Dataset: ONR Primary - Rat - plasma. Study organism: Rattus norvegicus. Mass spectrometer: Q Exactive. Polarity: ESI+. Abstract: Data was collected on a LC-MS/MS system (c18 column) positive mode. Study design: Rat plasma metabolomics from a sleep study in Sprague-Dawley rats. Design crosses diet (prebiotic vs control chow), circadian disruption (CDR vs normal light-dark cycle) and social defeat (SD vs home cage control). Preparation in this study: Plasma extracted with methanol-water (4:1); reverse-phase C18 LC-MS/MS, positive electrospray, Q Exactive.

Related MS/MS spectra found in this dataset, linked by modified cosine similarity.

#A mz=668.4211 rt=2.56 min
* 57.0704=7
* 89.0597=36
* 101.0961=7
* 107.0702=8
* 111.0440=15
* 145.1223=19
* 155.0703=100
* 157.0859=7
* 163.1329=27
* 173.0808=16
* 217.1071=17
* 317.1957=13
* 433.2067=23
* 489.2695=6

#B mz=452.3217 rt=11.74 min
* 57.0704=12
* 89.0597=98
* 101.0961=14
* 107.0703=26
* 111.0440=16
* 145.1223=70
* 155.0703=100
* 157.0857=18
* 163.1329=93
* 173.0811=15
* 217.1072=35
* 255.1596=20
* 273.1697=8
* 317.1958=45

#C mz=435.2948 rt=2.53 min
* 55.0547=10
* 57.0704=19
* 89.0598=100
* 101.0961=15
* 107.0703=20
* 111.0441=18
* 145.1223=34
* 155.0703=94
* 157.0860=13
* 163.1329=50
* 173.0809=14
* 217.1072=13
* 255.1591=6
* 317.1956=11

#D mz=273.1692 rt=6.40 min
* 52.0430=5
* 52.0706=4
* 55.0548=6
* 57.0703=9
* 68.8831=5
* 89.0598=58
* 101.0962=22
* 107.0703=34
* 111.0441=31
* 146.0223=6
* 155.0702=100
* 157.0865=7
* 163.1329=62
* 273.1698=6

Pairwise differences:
B vs C: delta m/z 17.0270, +H3N
A vs C: delta m/z 233.1264, +C10H19NO5
C vs D: delta m/z 162.1255, +C8H18O3

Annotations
C: Peaks explained: 163.1329 C8H19O3+, 155.0703 C8H11O3+, 145.1223 C8H17O2+, 107.0703 C4H11O3+, 89.0598 C4H9O2+, 57.0704 C4H9+. Neutral formula C22H42O8 ([M+H]+); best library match Bis[2-(2-butoxyethoxy)ethyl] hexandioate, SMILES C(CCC(=O)OCCOCCOCCCC)CC(=O)OCCOCCOCCCC.
B: [M+NH4]+ of C22H42O8: Bis[2-(2-butoxyethoxy)ethyl] hexandioate, CCCCOCCOCCOC(=O)CCCCC(=O)OCCOCCOCCCC, or an isomer much like it.
A: Fragment formulas: 217.1071 C10H17O5+, 173.0808 C8H13O4+, 163.1329 C8H19O3+, 155.0703 C8H11O3+, 145.1223 C8H17O2+, 89.0597 C4H9O2+. C32H62NO13+; most likely C32H58O13 as [M+NH4]+. No structure assigned. Confidence 0.98.
D: Tentative composition C14H25O5+.
